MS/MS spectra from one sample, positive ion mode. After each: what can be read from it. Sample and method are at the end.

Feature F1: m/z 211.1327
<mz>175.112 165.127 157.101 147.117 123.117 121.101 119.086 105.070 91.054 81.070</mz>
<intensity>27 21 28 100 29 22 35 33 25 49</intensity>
<label>"C12H15O+ (loss of 2 H2O)" "C11H17O+ (loss of CH2O2)" "C12H13+ (loss of 3 H2O)" "C11H15+ (loss of CH2O2 + H2O)" "C9H15+ (loss of C3H4O3)" "C9H13+ (loss of C3H6O3)" "C9H11+ (loss of C3H8O3)" "C8H9+" "C7H7+" "C6H9+"</label>
Ion formula C12H19O3+; adduct and structure open. Possibly formed in the source. Elutes at 2.9 min.

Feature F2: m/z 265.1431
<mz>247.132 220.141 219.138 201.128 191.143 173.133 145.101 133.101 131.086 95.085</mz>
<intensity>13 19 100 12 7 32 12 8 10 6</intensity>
<label>"C15H19O3+ (loss of H2O)" "" "C14H19O2+ (loss of CH2O2)" "C14H17O+ (loss of CH2O2 + H2O)" "C13H19O+ (loss of C2H2O3)" "C13H17+ (loss of C2H4O4)" "C11H13+" "C10H13+" "C10H11+" "C7H11+"</label>
C15H21O4+; most likely C15H20O4 as [M+H]+. No structure assigned. Elutes at 2.9 min.
Ranked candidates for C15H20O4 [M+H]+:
- 0.22 C=C1C(=O)OCC1CC=C(C)CC1CC(C)C(=O)O1
- 0.03 coriolopsin B, CC1(C)CC2=C(C(=O)O)C3CCC(C)(OC3=O)C2C1
- 0.75 something else

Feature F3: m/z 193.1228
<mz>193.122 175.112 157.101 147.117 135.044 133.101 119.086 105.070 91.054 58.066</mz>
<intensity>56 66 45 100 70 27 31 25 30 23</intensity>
<label>"C12H17O2+ (precursor)" "C12H15O+ (loss of H2O)" "C12H13+ (loss of 2 H2O)" "C11H15+ (loss of CH2O2)" "C8H7O2+ (loss of C4H10)" "C10H13+ (loss of C2H4O2)" "C9H11+ (loss of C3H6O2)" "C8H9+ (loss of C4H8O2)" "C7H7+" ""</label>
Ion formula C12H17O2+; adduct and structure open. Possibly formed in the source. Elutes at 2.9 min.

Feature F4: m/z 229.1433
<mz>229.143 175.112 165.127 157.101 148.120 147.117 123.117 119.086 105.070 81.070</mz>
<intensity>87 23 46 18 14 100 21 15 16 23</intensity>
<label>"C12H21O4+ (precursor)" "C12H15O+ (loss of 3 H2O)" "C11H17O+ (loss of CH2O2 + H2O)" "C12H13+ (loss of H8O4)" "" "C11H15+ (loss of CH6O4)" "C9H15+" "C9H11+" "C8H9+" "C6H9+"</label>
Ion formula C12H21O4+; adduct and structure open. Elutes at 2.9 min.

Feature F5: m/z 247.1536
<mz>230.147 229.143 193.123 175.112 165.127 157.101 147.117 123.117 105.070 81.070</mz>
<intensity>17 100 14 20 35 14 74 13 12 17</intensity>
<label>"" "C12H21O4+ (loss of H2O)" "C12H17O2+ (loss of 3 H2O)" "C12H15O+ (loss of H8O4)" "C11H17O+ (loss of CH6O4)" "C12H13+ (loss of H10O5)" "C11H15+" "C9H15+" "C8H9+" "C6H9+"</label>
C12H23O5+; most likely C12H22O5 as [M+H]+. No structure assigned. Elutes at 2.9 min.
Ranked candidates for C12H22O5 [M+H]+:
- 0.30 3-hydroxydodecanedioic acid, O=C(O)CCCCCCCCC(O)CC(=O)O
- 0.08 6-hydroxydodecanedioic acid, O=C(O)CCCCCC(O)CCCCC(=O)O
- 0.05 5-hydroxydodecanedioic acid, O=C(O)CCCCCCC(O)CCCC(=O)O
- 0.57 something else

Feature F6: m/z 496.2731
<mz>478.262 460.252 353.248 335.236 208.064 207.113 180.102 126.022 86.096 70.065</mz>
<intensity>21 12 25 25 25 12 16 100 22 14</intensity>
<label>"C26H40NO5S+ (loss of H2O)" "C26H38NO4S+ (loss of 2 H2O)" "C24H33O2+" "C24H31O+" "C7H14NO4S+" "" "C10H14NO2+" "C2H8NO3S+" "C5H12N+" "C4H8N+"</label>
Ion formula C26H42NO6S+; adduct and structure open. Class: Steroids and steroid derivatives. Elutes at 2.9 min.

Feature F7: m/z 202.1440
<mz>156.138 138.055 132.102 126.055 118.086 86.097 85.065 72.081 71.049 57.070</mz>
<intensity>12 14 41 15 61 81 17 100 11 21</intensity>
<label>"C9H18NO+ (loss of CH2O2)" "" "C6H14NO2+ (loss of C4H6O)" "" "C5H12NO2+ (loss of C5H8O)" "C5H12N+" "C5H9O+" "C4H10N+" "C4H7O+" "C4H9+"</label>
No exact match. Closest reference: a known compound, CCCC(NC(=O)CC)C(=O)O ([M+H]+ 174.1125), shifted by +28.0313 (+C2H4). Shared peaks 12, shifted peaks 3. Likely C10H19NO3, observed as [M+H]+. Treat the relationship as a lead only. Elutes at 2.9 min.

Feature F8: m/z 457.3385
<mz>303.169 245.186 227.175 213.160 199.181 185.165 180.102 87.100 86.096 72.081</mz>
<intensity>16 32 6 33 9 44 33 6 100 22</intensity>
<label>"" "C12H25N2O3+" "C12H23N2O2+" "C11H21N2O2+" "C11H23N2O+" "C10H21N2O+" "C10H14NO2+" "" "C5H12N+" "C4H10N+"</label>
C23H45N4O5+; most likely C23H44N4O5 as [M+H]+. No structure assigned. Elutes at 3.0 min.

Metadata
Source: Mus musculus
Acquired on: Q-Exactive
Preparation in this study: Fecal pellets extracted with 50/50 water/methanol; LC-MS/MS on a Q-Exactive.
Sample: dose: 8 weeks; medium: high-fat diet; treatment: room air control; cage: 3; time: collection 3; genotype: LDLR knockout; extract: 50/50 water/methanol; latitude and longitude as deposited: 32.84 N, 117.26 W; setting: On counter; material: feces
Study: Mouse Fecal Metabolites
Tags: Mouse, Fecal, Feces
